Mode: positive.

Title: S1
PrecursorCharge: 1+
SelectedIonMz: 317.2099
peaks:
  71.048: 10000  # C4H7O+
  79.054: 4570  # C6H7+
  81.069: 3276
  93.069: 4543  # C7H9+
  95.085: 5151  # C7H11+
  105.070: 6753  # C8H9+
  131.086: 7920  # C10H11+ (C10H18O3 lost)
  133.099: 2281
  157.102: 9531
  161.132: 4771  # C12H17+ (C8H12O3 lost)
  183.116: 4148
  184.120: 2522
  189.094: 6177
  199.105: 2183
  211.145: 2878
  215.143: 2426  # C15H19O+ (C5H10O2 lost)
  247.153: 1486
  256.139: 4202
Call: Composition C20H29O3+; not identified further. Estimated probability 0.98. It comes off at 0.4 min.

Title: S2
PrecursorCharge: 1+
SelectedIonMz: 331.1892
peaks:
  91.053: 5967  # C7H7+
  131.084: 7632
  161.096: 10000  # C11H13O+ (C9H14O3 lost)
  169.101: 3560  # C13H13+ (C7H14O4 lost)
  173.098: 3037
  183.116: 4661
  185.057: 5303
  187.113: 5449
  197.097: 6816  # C14H13O+ (C6H14O3 lost)
  197.132: 5186  # C15H17+ (C5H10O4 lost)
  199.111: 3054  # C14H15O+ (C6H12O3 lost)
  201.128: 6431  # C14H17O+ (C6H10O3 lost)
  211.112: 3806  # C15H15O+ (C5H12O3 lost)
  215.140: 3274
  215.179: 4204  # C16H23+ (C4H4O4 lost)
  226.098: 3469  # C15H14O2+•
  227.107: 4419  # C15H15O2+ (C5H12O2 lost)
  235.136: 4104
Call: Composition C20H27O4+; not identified further. Estimated probability 0.98. It comes off at 1.1 min.

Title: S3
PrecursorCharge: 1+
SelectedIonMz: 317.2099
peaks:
  83.047: 3438
  83.085: 2212  # C6H11+
  95.088: 2468
  97.064: 2075
  105.070: 10000  # C8H9+
  107.049: 1766  # C7H7O+
  119.083: 1573
  145.840: 973
  155.085: 2079  # C12H11+ (C8H18O3 lost)
  159.116: 5405  # C12H15+ (C8H14O3 lost)
  165.092: 1476  # C10H13O2+ (C10H16O lost)
  176.115: 3313
  187.074: 1555
  211.113: 2429
  213.126: 2808
  227.175: 1542
  281.187: 1635
Call: Composition C20H29O3+; not identified further. Estimated probability 0.92. It comes off at 2.5 min.
Ranked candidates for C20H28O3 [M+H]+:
- CC1=CCCC2(C)OC2CCC(C)=CC2OC(=O)C(C)=C2CC1 0.10
- none of these 0.90

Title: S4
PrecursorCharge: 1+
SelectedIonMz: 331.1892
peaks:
  69.070: 2708  # C5H9+
  71.049: 10000  # C4H7O+
  91.054: 4858  # C7H7+
  95.086: 5771  # C7H11+
  105.070: 2430  # C8H9+
  119.085: 2642  # C9H11+
  143.084: 2839
  145.098: 5352
  162.100: 3274
  163.073: 3191
  169.066: 4094
  183.081: 4868  # C13H11O+ (C7H16O3 lost)
  199.148: 3601  # C15H19+ (C5H8O4 lost)
  209.134: 2515
  212.082: 2578
  223.113: 3477
  235.148: 3562  # C18H19+ (C2H8O4 lost)
  243.135: 3193
Call: Composition C20H27O4+; not identified further. Estimated probability 0.98. It comes off at 3.8 min.

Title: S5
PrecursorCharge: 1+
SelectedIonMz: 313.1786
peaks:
  55.054: 3357  # C4H7+
  57.033: 8960  # C3H5O+
  67.055: 10000  # C5H7+
  95.086: 7183  # C7H11+
  109.065: 3938  # C7H9O+
  141.067: 2120
  143.085: 4722  # C11H11+ (C9H14O3 lost)
  158.073: 4348  # C11H10O+•
  159.116: 2954  # C12H15+ (C8H10O3 lost)
  161.094: 6089
  166.076: 2179
  171.117: 2795  # C13H15+ (C7H10O3 lost)
  173.096: 3953  # C12H13O+ (C8H12O2 lost)
  183.116: 3936  # C14H15+ (C6H10O3 lost)
  184.123: 2112
  199.147: 3386  # C15H19+ (C5H6O3 lost)
  204.090: 2244
  223.111: 2551  # C16H15O+ (C4H10O2 lost)
Call: Composition C20H25O3+; not identified further. Estimated probability 0.93. It comes off at 4.0 min.

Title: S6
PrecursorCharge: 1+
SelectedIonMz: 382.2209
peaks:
  55.054: 5073  # C4H7+
  59.050: 6021  # C3H7O+
  67.054: 7026  # C5H7+
  69.070: 5205  # C5H9+
  83.012: 4041  # C4H3O2+
  83.085: 7759  # C6H11+
  130.077: 10000  # C10H10+•
  135.080: 4453  # C9H11O+
  147.078: 3884
  149.059: 6133  # C9H9O2+
  167.105: 7993
  169.100: 5308
  173.094: 3645
  233.133: 3418  # C18H17+ (C2H15NO6 lost)
  237.128: 3152  # C17H17O+ (C3H15NO5 lost)
  245.117: 5059
  255.177: 3372
  341.227: 5552
Call: Composition C20H32NO6+; not identified further. Estimated probability 0.92. It comes off at 4.0 min.

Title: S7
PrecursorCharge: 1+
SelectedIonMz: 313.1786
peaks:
  69.070: 5205  # C5H9+
  91.055: 10000  # C7H7+
  95.086: 9531  # C7H11+
  119.085: 4929  # C9H11+ (C11H14O3 lost)
  123.080: 4246  # C8H11O+ (C12H14O2 lost)
  128.061: 4082
  147.117: 4507  # C11H15+ (C9H10O3 lost)
  159.115: 3403
  168.093: 3999  # C13H12+•
  179.086: 4670  # C14H11+ (C6H14O3 lost)
  181.102: 4597  # C14H13+ (C6H12O3 lost)
  185.095: 4016  # C13H13O+ (C7H12O2 lost)
  186.067: 3398  # C12H10O2+•
  195.076: 3313
  209.097: 2859  # C15H13O+ (C5H12O2 lost)
  223.113: 3330  # C16H15O+ (C4H10O2 lost)
  224.083: 4868  # C15H12O2+•
  247.761: 4473
Call: Composition C20H25O3+; not identified further. Estimated probability 0.98. It comes off at 4.1 min.

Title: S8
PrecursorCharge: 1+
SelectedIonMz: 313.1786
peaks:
  67.054: 5591  # C5H7+
  81.071: 4670
  83.049: 4097  # C5H7O+
  95.048: 2030
  95.085: 10000  # C7H11+
  97.099: 2279
  105.070: 3872  # C8H9+
  109.100: 2070
  123.079: 1964
  155.086: 4333  # C12H11+ (C8H14O3 lost)
  157.101: 2178  # C12H13+ (C8H12O3 lost)
  171.117: 2456  # C13H15+ (C7H10O3 lost)
  181.101: 1837  # C14H13+ (C6H12O3 lost)
  185.096: 3477  # C13H13O+ (C7H12O2 lost)
  187.110: 2477
  199.112: 2517  # C14H15O+ (C6H10O2 lost)
  219.119: 1876
  253.124: 1721
Call: Composition C20H25O3+; not identified further. Estimated probability 0.97. It comes off at 4.1 min.

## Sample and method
Species: Sandwithia guyanensis
Mass spectrometer: 6520 Quadrupole Time-of-Flight LC/MS
Preparation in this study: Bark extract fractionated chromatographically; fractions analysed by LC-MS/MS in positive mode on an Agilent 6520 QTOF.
This injection: material: bark; fraction: F14
Project: Sandwithia guyanensis extract and fractions
